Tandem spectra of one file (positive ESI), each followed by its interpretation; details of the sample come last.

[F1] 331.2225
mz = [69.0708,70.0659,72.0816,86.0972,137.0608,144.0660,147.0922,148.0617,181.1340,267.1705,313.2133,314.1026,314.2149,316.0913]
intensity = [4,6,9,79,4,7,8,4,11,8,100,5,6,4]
ann = ["C5H9+","C4H8N+","C4H10N+","C5H12N+","C8H9O2+ (loss of C8H22N2O3)","C6H10NO3+ (loss of C10H21NO2)","C9H11N2+ (loss of C7H20O5)","C5H10NO4+ (loss of C11H21NO)","C10H17N2O+ (loss of C6H14O4)","C14H23N2O3+ (loss of C2H8O2)","C16H29N2O4+ (loss of H2O)","","",""]
ID: Ion C16H31N2O5+, likely [M+H]+ of C16H30N2O5; structure open. (p = 0.84). RT = 8.5 min

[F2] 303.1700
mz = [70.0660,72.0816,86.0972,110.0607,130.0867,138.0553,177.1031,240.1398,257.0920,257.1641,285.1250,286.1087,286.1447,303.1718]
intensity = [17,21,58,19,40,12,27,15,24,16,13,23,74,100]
ann = ["C4H8N+","C4H10N+","C5H12N+","C6H8NO+ (loss of C11H15NO2)","C6H12NO2+ (loss of C11H11NO)","C7H8NO2+ (loss of C10H15NO)","C10H13N2O+ (loss of C7H10O2)","C16H18NO+ (loss of CH5NO2)","","","","","C17H20NO3+ (loss of NH3)","C17H23N2O3+ precursor"]
ID: The ion is C17H23N2O3+. (p = 0.95). RT = 8.5 min

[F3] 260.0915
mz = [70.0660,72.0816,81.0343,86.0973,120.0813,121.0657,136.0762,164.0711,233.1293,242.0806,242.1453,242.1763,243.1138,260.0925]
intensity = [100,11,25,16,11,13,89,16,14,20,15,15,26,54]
ann = ["C4H8N+ (loss of C10H6O4)","","C5H5O+ (loss of C9H9NO3)","","C8H10N+ (loss of C6H4O4)","C8H9O+ (loss of C6H5NO3)","C8H10NO+ (loss of C6H4O3)","C9H10NO2+ (loss of C5H4O2)","","","","","","C14H14NO4+ precursor"]
ID: Ion C14H14NO4+, likely [M+H]+ of C14H13NO4; structure open. (p = 0.84). RT = 8.5 min

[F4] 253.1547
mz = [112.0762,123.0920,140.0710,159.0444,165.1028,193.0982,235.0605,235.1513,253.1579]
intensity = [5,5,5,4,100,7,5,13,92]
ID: No annotation. RT = 8.6 min

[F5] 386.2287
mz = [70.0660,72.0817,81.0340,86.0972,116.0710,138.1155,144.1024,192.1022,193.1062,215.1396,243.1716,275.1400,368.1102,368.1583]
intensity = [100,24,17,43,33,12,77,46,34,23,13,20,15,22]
ann = ["C4H8N+","C4H10N+","C5H5O+","C5H12N+","C5H10NO2+","","C7H14NO2+","C11H14NO2+ (loss of C7H18N2O4)","","C10H19N2O3+ (loss of C8H13NO3)","C12H23N2O3+ (loss of C6H9NO3)","C15H19N2O3+ (loss of C3H13NO3)","",""]
ID: Ion C18H32N3O6+, likely [M+H]+ of C18H31N3O6; structure open. (p = 0.95). RT = 8.6 min

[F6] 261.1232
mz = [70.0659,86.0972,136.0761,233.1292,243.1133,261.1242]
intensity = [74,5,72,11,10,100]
ann = ["C4H8N+ (loss of C10H9NO3)","","C8H10NO+ (loss of C6H7NO2)","C13H17N2O2+ (loss of CO)","","C14H17N2O3+ precursor"]
ID: Tentative: cyclo(tyrosyl-prolyl) (C14H16N2O3, [M+H]+), O=C1C(Cc2ccc(O)cc2)N=C(O)C2CCCN12, or a close isomer. RT = 8.6 min

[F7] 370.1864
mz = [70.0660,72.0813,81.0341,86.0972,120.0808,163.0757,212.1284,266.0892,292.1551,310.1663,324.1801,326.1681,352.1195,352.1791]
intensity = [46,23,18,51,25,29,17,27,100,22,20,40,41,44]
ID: Not annotated. RT = 8.7 min

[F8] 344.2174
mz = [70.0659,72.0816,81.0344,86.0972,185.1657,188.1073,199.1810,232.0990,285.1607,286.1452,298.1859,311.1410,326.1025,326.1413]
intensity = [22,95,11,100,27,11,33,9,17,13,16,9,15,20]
ann = ["C4H8N+","C4H10N+","C5H5O+","C5H12N+","C10H21N2O+ (loss of C6H9NO4)","C12H14NO+ (loss of C4H16N2O4)","C11H23N2O+ (loss of C5H7NO4)","","","","","","",""]
ID: Ion C16H30N3O5+, likely [M+H]+ of C16H29N3O5; structure open. (p = 0.98). RT = 8.7 min

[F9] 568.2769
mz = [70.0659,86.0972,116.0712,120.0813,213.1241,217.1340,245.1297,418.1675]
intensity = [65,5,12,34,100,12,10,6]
ann = ["C4H8N+","C5H12N+","C5H10NO2+","C8H10N+","C10H17N2O3+","C13H17N2O+","C14H17N2O2+","C25H24NO5+ (loss of C4H14N4O2)"]
ID: Ion C29H38N5O7+, likely [M+H]+ of C29H37N5O7; structure open. (p = 0.95). RT = 8.7 min.
Ranked candidates for C29H37N5O7 [M+H]+: O=C1CCC(C(=O)N2CCCC2C(=O)NC(Cc2ccccc2)C(=O)N2CCCC2C(=O)N2CCCC2C(=O)O)N1 (in silico) (0.21) | other (0.79)

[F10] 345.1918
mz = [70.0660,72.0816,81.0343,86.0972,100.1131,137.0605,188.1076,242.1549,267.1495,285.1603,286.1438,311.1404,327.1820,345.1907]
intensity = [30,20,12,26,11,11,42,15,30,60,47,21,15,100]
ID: Unknown. RT = 8.7 min

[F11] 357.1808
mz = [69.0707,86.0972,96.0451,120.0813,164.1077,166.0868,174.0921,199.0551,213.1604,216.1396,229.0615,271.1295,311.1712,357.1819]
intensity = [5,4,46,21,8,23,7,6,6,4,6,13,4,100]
ann = ["C5H9+","C5H12N+","C5H6NO+","C8H10N+","C10H14NO+ (loss of C10H11NO3)","C9H12NO2+ (loss of C11H13NO2)","C11H12NO+ (loss of C9H13NO3)","","","C14H18NO+ (loss of C6H7NO3)","C12H9N2O3+ (loss of C8H16O)","","","C20H25N2O4+ precursor"]
ID: The ion is C20H25N2O4+. (p = 0.97). RT = 8.7 min

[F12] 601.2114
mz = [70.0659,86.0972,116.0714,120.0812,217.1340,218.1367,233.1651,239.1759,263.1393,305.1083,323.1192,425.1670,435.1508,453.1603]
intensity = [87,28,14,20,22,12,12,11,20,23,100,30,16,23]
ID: Unknown. RT = 8.7 min

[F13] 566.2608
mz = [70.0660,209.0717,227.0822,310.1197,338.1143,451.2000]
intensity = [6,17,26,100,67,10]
ann = ["C4H8N+","C13H9N2O+","C13H11N2O2+","C17H16N3O3+","C18H16N3O4+","C24H27N4O5+ (loss of C5H9NO2)"]
ID: Ion C29H36N5O7+, likely [M+H]+ of C29H35N5O7; structure open. Likely class: Carboxylic acids and derivatives. (p = 0.98). RT = 8.8 min.
Ranked candidates for C29H35N5O7 [M+H]+: Cc1nc(C(=O)NC(CCC(=O)O)C(=O)NC(CC(C)C)C(=O)N2CCCC2C(=O)O)cc2c1[nH]c1ccccc12 (in silico) (0.07) | CCC(C)C(NC(=O)C(CCC(=O)O)NC(=O)c1cc2c([nH]c3ccccc32)c(C)n1)C(=O)N1CCCC1C(=O)O (in silico) (0.07) | other (0.86)

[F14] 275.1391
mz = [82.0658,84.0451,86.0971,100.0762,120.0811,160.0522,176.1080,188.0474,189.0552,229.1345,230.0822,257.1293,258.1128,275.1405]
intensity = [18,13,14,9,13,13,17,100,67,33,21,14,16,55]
ann = ["C5H8N+ (loss of C10H11NO3)","C4H6NO+ (loss of C11H13NO2)","C5H12N+ (loss of C10H7NO3)","C5H10NO+ (loss of C10H9NO2)","C8H10N+ (loss of C7H9NO3)","C10H8O2+•","C11H14NO+ (loss of C4H5NO2)","C11H8O3+•","C11H9O3+ (loss of C4H10N2)","C14H17N2O+ (loss of CH2O2)","C13H12NO3+ (loss of C2H7N)","C15H17N2O2+ (loss of H2O)","C15H16NO3+ (loss of NH3)","C15H19N2O3+ precursor"]
ID: The ion is C15H19N2O3+. (p = 0.97). RT = 8.8 min

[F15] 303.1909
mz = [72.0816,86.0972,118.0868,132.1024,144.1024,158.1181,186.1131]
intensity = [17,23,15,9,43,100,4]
ann = ["C4H10N+","C5H12N+","C5H12NO2+ (loss of C9H15NO3)","C6H14NO2+ (loss of C8H13NO3)","C7H14NO2+ (loss of C7H13NO3)","C8H16NO2+ (loss of C6H11NO3)","C9H16NO3+ (loss of C5H11NO2)"]
ID: Ion C14H27N2O5+, likely [M+H]+ of C14H26N2O5; structure open. (p = 0.98). RT = 8.8 min

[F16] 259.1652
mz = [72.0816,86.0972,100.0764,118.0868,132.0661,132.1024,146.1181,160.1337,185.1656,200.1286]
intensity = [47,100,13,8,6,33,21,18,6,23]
ann = ["C4H10N+ (loss of C8H13NO4)","C5H12N+ (loss of C7H11NO4)","C5H10NO+ (loss of C7H13NO3)","C5H12NO2+ (loss of C7H11NO2)","C5H10NO3+ (loss of C7H13NO)","C6H14NO2+ (loss of C6H9NO2)","C7H16NO2+ (loss of C5H7NO2)","C8H18NO2+ (loss of C4H5NO2)","C10H21N2O+ (loss of C2H2O3)","C10H18NO3+ (loss of C2H5NO)"]
ID: Ion C12H23N2O4+, likely [M+H]+ of C12H22N2O4; structure open. Likely class: Carboxylic acids and derivatives. (p = 0.98). RT = 8.8 min

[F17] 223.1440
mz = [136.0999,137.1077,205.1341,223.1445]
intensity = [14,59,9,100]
ann = ["C8H12N2+•","C8H13N2+ (loss of C4H6O2)","C12H17N2O+ (loss of H2O)","C12H19N2O2+ precursor"]
ID: The ion is C12H19N2O2+. (p = 1.00). RT = 8.9 min

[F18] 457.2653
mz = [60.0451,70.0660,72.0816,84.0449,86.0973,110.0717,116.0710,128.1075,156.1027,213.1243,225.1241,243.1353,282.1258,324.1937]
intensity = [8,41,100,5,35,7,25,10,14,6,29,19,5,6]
ann = ["C2H6NO+","C4H8N+","C4H10N+","C4H6NO+","C5H12N+","C5H8N3+","C5H10NO2+","C7H14NO+","C8H14NO2+","C10H17N2O3+","C11H17N2O3+","C11H19N2O4+","","C16H26N3O4+ (loss of C5H11NO3)"]
ID: Ion C21H37N4O7+, likely [M+H]+ of C21H36N4O7; structure open. Likely class: Carboxylic acids and derivatives. (p = 0.95). RT = 8.9 min

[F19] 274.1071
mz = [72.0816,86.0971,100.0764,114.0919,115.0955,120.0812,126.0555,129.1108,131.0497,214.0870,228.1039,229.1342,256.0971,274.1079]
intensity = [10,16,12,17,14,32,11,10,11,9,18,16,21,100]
ann = ["C4H10N+","","C5H10NO+ (loss of C10H6O3)","","","C8H10N+ (loss of C7H6O4)","C6H8NO2+ (loss of C9H8O2)","","C9H7O+ (loss of C6H9NO3)","C13H12NO2+ (loss of C2H4O2)","","","C15H14NO3+ (loss of H2O)","C15H16NO4+ precursor"]
ID: The ion is C15H16NO4+. (p = 0.99). RT = 8.9 min

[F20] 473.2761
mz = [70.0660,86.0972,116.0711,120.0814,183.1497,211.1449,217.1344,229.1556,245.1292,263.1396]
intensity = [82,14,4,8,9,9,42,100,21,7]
ann = ["C4H8N+","C5H12N+","C5H10NO2+","C8H10N+","C10H19N2O+","C11H19N2O2+","C13H17N2O+","C11H21N2O3+","C14H17N2O2+","C14H19N2O3+"]
ID: Ion C25H37N4O5+, likely [M+H]+ of C25H36N4O5; structure open. Likely class: Polypeptides. (p = 0.94). RT = 8.9 min.
Ranked candidates for C25H36N4O5 [M+H]+: CCC(C)C(NC(=O)C1CCCN1C(=O)C(Cc1ccccc1)NC(=O)C1CCCN1)C(=O)O (in silico) (0.16) | CC(C)CC(NC(=O)C1CCCN1C(=O)C(Cc1ccccc1)NC(=O)C1CCCN1)C(=O)O (in silico) (0.05) | other (0.79)

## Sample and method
Source given for the study: cereal vinegar sediment (food)
Instrument: Q Exactive HF-X
Extract: 80% methanol
Material: cereal vinegar sediment
Method: positive mode, HSS T3, Q Exactive HF-X
Dataset: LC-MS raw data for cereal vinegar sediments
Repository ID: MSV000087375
